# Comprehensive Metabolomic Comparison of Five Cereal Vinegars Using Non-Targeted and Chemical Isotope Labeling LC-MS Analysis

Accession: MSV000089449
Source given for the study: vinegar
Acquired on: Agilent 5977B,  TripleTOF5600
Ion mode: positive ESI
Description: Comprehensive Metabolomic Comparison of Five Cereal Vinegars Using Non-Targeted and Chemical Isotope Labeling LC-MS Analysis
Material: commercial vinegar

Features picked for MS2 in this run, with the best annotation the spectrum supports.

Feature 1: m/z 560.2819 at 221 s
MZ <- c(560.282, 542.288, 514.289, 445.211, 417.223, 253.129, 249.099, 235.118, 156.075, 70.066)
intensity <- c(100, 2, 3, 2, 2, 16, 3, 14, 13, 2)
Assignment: Fragment formulas: 445.211 C22H29N4O6+, 249.099 C11H13N4O3+, 235.118 C10H19O6+. Likely formula C26H37N7O7 ([M+H]+, ion C26H38N7O7+).

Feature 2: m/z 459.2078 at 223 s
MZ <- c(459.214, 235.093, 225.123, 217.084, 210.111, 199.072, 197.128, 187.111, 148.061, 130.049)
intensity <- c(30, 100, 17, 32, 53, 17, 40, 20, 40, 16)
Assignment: Assigned ions: 235.093 C8H15N2O6+, 197.128 C10H17N2O2+, 148.061 C5H10NO4+. Likely formula C19H30N4O9 ([M+H]+, ion C19H31N4O9+). Class: Polypeptides.

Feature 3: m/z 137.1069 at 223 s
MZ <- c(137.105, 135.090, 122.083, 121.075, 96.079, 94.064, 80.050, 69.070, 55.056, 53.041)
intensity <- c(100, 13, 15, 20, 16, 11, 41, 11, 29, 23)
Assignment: Main product ions: 94.064 C6H8N+, 80.050 C5H6N+, 69.070 C5H9+. Neutral formula C8H12N2 ([M+H]+); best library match 2,3,5,6-Tetramethylpyrazine, SMILES Cc1nc(C)c(C)nc1C. Isomers are not excluded. Compound class: Diazines.

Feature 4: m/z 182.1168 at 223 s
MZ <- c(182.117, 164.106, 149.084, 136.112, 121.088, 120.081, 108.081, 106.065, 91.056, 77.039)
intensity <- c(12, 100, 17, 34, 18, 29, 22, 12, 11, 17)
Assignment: Fragments: 164.106 C10H14NO+, 136.112 C9H14N+. Likely formula C10H15NO2 ([M+H]+, ion C10H16NO2+).

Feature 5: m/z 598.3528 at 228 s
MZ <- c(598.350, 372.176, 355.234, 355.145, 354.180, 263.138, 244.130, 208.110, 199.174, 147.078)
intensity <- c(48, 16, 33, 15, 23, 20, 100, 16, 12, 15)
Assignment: Fragments: 263.138 C14H19N2O3+, 147.078 C5H11N2O3+. Likely formula C27H47N7O8 ([M+H]+, ion C27H48N7O8+). Class: Polypeptides.

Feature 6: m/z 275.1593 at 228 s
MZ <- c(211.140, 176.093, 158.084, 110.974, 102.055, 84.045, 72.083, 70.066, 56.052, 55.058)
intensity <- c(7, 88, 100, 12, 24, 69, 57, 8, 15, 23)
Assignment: Fragment formulas: 176.093 C7H14NO4+, 102.055 C4H8NO2+, 84.045 C4H6NO+, 70.066 C4H8N+. Likely formula C12H22N2O5 ([M+H]+, ion C12H23N2O5+). Class: Carboxylic acids and derivatives.
Chance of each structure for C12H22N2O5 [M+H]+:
  CCOC(=O)C(CCC(=O)O)NC(=O)C(N)C(C)C (in silico), p=0.20
  not listed, p=0.80

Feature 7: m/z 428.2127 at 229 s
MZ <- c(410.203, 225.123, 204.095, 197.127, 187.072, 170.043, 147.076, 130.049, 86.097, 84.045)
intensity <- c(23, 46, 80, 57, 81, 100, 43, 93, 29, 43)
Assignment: Fragment formulas: 225.123 C11H17N2O3+, 187.072 C7H11N2O4+, 86.097 C5H12N+, 84.045 C4H6NO+. Likely formula C18H29N5O7 ([M+H]+, ion C18H30N5O7+). Class: Polypeptides.

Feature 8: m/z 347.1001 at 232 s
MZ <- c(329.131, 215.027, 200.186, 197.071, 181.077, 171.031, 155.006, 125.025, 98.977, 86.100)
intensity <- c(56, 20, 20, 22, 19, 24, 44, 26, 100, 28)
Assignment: Unknown.

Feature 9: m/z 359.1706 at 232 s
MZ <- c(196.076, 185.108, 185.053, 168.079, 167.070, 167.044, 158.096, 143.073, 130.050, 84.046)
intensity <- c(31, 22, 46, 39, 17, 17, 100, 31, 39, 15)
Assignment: Fragments: 158.096 C11H12N+, 130.050 C5H8NO3+. Likely formula C18H22N4O4 ([M+H]+, ion C18H23N4O4+). Class: Carboxylic acids and derivatives.
Chance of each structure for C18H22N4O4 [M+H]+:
  CC1NC(C(=O)NC(CCC(N)=O)C(=O)O)Cc2c1[nH]c1ccccc21 (in silico), p=0.18
  not listed, p=0.82

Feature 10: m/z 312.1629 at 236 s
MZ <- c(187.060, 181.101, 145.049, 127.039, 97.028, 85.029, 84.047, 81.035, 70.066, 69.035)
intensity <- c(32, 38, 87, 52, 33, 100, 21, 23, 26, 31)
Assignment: Fragment formulas: 145.049 C6H9O4+, 127.039 C6H7O3+, 85.029 C4H5O2+. Ion formula C12H26NO8+; adduct and structure open.

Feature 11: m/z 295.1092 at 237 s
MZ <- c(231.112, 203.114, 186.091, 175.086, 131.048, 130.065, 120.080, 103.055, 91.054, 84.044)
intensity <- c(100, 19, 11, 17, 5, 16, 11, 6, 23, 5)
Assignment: Fragment formulas: 231.112 C13H15N2O2+, 175.086 C10H11N2O+, 130.065 C9H8N+, 91.054 C7H7+. Likely formula C14H18N2O3S ([M+H]+, ion C14H19N2O3S+). Class: Carboxylic acids and derivatives.

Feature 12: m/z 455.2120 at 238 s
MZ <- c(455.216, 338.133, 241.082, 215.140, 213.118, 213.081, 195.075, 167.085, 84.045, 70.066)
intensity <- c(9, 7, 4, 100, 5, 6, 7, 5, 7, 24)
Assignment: Peaks explained: 338.133 C15H20N3O6+, 215.140 C10H19N2O3+, 70.066 C4H8N+. Likely formula C20H30N4O8 ([M+H]+, ion C20H31N4O8+).
Chance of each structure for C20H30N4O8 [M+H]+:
  CC(C)C(NC(=O)C1CCCN1C(=O)C(CCC(=O)O)NC(=O)C1CCC(=O)N1)C(=O)O (in silico), p=0.20
  not listed, p=0.80

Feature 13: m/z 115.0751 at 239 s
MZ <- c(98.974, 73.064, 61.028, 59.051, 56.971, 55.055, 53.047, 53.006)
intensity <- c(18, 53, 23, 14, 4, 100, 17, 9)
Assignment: Fragment formulas: 73.064 C4H9O+, 55.055 C4H7+. Ion formula C6H11O2+; adduct and structure open.

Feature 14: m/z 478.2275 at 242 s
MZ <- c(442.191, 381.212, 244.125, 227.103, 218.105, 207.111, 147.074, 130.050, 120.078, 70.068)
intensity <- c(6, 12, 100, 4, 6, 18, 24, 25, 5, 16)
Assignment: Peaks explained: 381.212 C18H29N4O5+, 244.125 C5H18N5O6+, 218.105 C10H12N5O+, 130.050 C5H8NO3+. Likely formula C22H31N5O7 ([M+H]+, ion C22H32N5O7+). Class: Polypeptides.
Chance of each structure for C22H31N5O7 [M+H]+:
  CC(N)C(=O)NC(Cc1ccc(O)cc1)C(=O)N1CCCC1C(=O)NC(CCC(N)=O)C(=O)O (in silico), p=0.07
  CC(NC(=O)C(N)Cc1ccc(O)cc1)C(=O)N1CCCC1C(=O)NC(CCC(N)=O)C(=O)O (in silico), p=0.03
  not listed, p=0.90

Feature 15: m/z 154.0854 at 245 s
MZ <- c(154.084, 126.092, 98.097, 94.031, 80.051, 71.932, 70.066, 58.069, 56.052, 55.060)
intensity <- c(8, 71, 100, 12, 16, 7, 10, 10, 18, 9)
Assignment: Ion formula C8H12NO2+; adduct and structure open.

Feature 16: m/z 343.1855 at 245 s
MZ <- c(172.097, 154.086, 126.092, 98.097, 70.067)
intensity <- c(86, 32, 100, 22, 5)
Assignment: Fragment formulas: 172.097 C8H14NO3+, 154.086 C8H12NO2+, 126.092 C7H12NO+, 98.097 C6H12N+. Ion formula C16H27N2O6+; adduct and structure open.

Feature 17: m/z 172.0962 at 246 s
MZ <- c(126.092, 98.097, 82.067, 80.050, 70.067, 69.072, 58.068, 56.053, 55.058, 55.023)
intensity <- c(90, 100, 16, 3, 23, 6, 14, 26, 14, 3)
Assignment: Peaks explained: 126.092 C7H12NO+, 98.097 C6H12N+. Likely formula C8H13NO3 ([M+H]+, ion C8H14NO3+).

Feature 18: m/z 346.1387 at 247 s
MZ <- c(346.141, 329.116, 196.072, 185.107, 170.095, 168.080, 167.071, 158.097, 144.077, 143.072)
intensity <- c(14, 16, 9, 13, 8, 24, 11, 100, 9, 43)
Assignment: Assigned ions: 185.107 C12H13N2+, 168.080 C12H10N+, 158.097 C11H12N+. Likely formula C17H19N3O5 ([M+H]+, ion C17H20N3O5+). Class: Carboxylic acids and derivatives.
Chance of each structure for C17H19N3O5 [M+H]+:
  CC1NC(C(=O)NC(CC(=O)O)C(=O)O)Cc2c1[nH]c1ccccc21 (in silico), p=0.14
  not listed, p=0.86

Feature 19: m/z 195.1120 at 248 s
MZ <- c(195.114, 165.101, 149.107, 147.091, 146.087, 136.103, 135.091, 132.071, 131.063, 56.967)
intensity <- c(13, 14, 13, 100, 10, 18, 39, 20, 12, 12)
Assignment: Ion formula C10H15N2O2+; adduct and structure open. Another ion of the same compound would help confirm this.

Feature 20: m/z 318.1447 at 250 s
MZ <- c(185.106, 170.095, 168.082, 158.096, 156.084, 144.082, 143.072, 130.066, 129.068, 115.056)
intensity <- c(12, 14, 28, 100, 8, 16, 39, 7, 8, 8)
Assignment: Assigned ions: 168.082 C12H10N+, 158.096 C11H12N+, 130.066 C9H8N+. Likely formula C16H19N3O4 ([M+H]+, ion C16H20N3O4+). Class: Harmala alkaloids.
Chance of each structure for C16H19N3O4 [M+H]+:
  CC1NC(C(=O)NC(CO)C(=O)O)Cc2c1[nH]c1ccccc21 (in silico), p=0.19
  not listed, p=0.81

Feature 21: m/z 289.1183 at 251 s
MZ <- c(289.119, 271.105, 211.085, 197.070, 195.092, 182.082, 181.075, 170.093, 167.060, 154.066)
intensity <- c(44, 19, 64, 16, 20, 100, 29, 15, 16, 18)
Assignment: Main product ions: 195.092 C13H11N2+, 182.082 C9H12NO3+, 181.075 C12H9N2+, 154.066 C11H8N+. Likely formula C15H16N2O4 ([M+H]+, ion C15H17N2O4+).
Chance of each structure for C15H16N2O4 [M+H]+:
  OCC(O)C(O)C(O)c1nccc2c1[nH]c1ccccc12 (in silico), p=0.15
  not listed, p=0.85

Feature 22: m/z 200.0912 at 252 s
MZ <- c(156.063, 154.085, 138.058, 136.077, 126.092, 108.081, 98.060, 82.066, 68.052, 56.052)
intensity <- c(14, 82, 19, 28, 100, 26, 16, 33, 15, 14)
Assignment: Peaks explained: 154.085 C8H12NO2+, 136.077 C8H10NO+, 126.092 C7H12NO+, 108.081 C7H10N+, 98.060 C5H8NO+, 82.066 C5H8N+. Ion formula C9H14NO4+; adduct and structure open.

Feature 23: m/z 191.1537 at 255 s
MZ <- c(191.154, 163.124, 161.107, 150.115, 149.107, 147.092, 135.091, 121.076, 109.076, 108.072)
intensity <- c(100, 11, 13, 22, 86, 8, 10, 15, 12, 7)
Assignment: Main product ions: 149.107 C9H13N2+, 121.076 C7H9N2+. Ion formula C12H19N2+; adduct and structure open.

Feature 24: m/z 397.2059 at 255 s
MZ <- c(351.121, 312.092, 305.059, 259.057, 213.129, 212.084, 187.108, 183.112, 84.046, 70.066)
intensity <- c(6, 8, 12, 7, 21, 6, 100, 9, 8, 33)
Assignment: Main product ions: 213.129 C15H17O+, 187.108 C8H15N2O3+, 183.112 C9H15N2O2+, 70.066 C4H8N+. Likely formula C18H28N4O6 ([M+H]+, ion C18H29N4O6+). Class: Polypeptides.
Chance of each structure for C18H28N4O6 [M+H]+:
  CC(NC(=O)C1CCCN1C(=O)C(NC(=O)C1CCC(=O)N1)C(C)C)C(=O)O (in silico), p=0.17
  not listed, p=0.83

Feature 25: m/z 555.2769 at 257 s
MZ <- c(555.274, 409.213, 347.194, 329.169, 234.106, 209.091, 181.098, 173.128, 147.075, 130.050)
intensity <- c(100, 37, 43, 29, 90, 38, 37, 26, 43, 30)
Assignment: Likely formula C24H38N6O9 ([M+H]+, ion C24H39N6O9+). Class: Polypeptides.

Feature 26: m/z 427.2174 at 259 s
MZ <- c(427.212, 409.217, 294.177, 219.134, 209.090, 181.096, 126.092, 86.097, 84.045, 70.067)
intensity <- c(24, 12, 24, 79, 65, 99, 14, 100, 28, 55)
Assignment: Likely formula C19H30N4O7 ([M+H]+, ion C19H31N4O7+). Class: Polypeptides.

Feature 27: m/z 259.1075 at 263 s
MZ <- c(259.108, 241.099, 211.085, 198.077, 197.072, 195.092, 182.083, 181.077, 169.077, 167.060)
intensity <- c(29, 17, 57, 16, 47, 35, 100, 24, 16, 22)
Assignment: Main product ions: 197.072 C12H9N2O+, 195.092 C13H11N2+, 181.077 C12H9N2+. Likely formula C14H14N2O3 ([M+H]+, ion C14H15N2O3+).
Chance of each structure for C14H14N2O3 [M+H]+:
  OCC(O)C(O)c1nccc2c1[nH]c1ccccc12 (in silico), p=0.16
  OC(O)C(O)Cc1nccc2c1[nH]c1ccccc12 (in silico), p=0.03
  not listed, p=0.81

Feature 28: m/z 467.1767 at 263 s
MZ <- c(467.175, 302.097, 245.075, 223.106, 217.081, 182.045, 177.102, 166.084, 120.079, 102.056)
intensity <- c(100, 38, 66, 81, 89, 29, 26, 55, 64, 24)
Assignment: Likely formula C20H26N4O9 ([M+H]+, ion C20H27N4O9+). Class: Polypeptides.

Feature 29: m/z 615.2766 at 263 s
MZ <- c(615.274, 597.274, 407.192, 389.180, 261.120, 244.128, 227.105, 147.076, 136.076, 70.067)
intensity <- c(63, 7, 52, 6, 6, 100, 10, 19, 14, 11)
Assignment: Main product ions: 261.120 C9H17N4O5+, 147.076 C5H11N2O3+, 136.076 C8H10NO+. Likely formula C29H38N6O9 ([M+H]+, ion C29H39N6O9+). Class: Polypeptides.

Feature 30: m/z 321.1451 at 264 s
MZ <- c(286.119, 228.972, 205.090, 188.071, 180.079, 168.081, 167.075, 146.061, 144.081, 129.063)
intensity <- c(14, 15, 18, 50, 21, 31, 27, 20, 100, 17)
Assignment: Fragment formulas: 188.071 C11H10NO2+, 168.081 C12H10N+, 146.061 C9H8NO+, 144.081 C10H10N+. Likely formula C16H20N2O5 ([M+H]+, ion C16H21N2O5+).

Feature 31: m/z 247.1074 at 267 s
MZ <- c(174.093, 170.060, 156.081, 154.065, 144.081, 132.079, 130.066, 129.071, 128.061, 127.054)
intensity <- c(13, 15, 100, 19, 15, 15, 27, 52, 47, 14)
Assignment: Fragments: 170.060 C11H8NO+, 156.081 C11H10N+, 154.065 C11H8N+, 144.081 C10H10N+, 130.066 C9H8N+, 129.071 C10H9+. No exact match. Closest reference: a known compound, COC(=O)C1(C)NCCc2c1[nH]c1ccccc21 ([M+H]+ 245.1285), shifted by +1.9793 (+O -CH2). Formula C13H14N2O3, [M+H]+. The formula is firmer than the structure.

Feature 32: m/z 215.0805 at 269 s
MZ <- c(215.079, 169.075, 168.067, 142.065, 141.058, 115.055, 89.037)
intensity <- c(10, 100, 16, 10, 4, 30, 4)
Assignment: Main product ions: 169.075 C11H9N2+, 142.065 C10H8N+, 115.055 C9H7+. Likely formula C12H10N2O2 ([M+H]+, ion C12H11N2O2+).

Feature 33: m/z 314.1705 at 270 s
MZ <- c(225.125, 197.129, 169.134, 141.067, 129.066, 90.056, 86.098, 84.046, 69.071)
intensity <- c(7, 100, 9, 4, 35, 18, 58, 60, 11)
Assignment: Assigned ions: 225.125 C11H17N2O3+, 197.129 C10H17N2O2+, 169.134 C9H17N2O+, 129.066 C5H9N2O2+, 90.056 C3H8NO2+, 86.098 C5H12N+. Ion formula C14H24N3O5+; adduct and structure open.

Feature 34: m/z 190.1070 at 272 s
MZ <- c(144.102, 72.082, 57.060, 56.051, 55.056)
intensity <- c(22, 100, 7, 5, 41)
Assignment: Fragments: 144.102 C7H14NO2+, 72.082 C4H10N+. Ion formula C8H16NO4+; adduct and structure open. Class: Carboxylic acids and derivatives.

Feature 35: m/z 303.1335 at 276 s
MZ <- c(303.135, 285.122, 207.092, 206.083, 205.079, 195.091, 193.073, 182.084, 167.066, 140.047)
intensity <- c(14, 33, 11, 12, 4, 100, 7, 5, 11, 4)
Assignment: Assigned ions: 207.092 C14H11N2+, 195.091 C13H11N2+. Likely formula C16H18N2O4 ([M+H]+, ion C16H19N2O4+). Class: Harmala alkaloids.
Chance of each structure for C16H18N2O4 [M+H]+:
  Aspergillspin B, OCC(O)C(O)CC(O)c1nccc2c1[nH]c1ccccc12, p=0.57
  not listed, p=0.43

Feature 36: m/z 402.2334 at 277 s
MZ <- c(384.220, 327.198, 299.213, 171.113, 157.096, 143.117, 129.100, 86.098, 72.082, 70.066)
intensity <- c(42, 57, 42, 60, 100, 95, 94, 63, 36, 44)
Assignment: Peaks explained: 171.113 C8H15N2O2+, 143.117 C7H15N2O+, 86.098 C5H12N+, 72.082 C4H10N+, 70.066 C4H8N+. Likely formula C17H31N5O6 ([M+H]+, ion C17H32N5O6+). Class: Polypeptides.

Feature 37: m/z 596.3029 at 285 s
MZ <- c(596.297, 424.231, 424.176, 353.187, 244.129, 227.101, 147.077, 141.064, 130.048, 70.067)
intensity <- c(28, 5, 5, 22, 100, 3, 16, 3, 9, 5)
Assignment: Peaks explained: 353.187 C21H25N2O3+, 244.129 C10H18N3O4+, 147.077 C5H11N2O3+. Likely formula C26H41N7O9 ([M+H]+, ion C26H42N7O9+). Class: Polypeptides.

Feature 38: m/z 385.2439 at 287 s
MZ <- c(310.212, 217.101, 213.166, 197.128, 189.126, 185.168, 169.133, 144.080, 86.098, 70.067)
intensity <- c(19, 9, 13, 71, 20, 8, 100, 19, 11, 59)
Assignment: Main product ions: 310.212 C16H28N3O3+, 197.128 C10H17N2O2+, 169.133 C9H17N2O+, 144.080 C10H10N+. Likely formula C18H32N4O5 ([M+H]+, ion C18H33N4O5+).
Chance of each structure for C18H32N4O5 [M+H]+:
  CC(C)CC(NC(=O)C(NC(=O)C1CCCN1)C(C)C)C(=O)NCC(=O)O (in silico), p=0.09
  CCC(C)C(NC(=O)C(NC(=O)C1CCCN1)C(C)C)C(=O)NCC(=O)O (in silico), p=0.06
  not listed, p=0.85
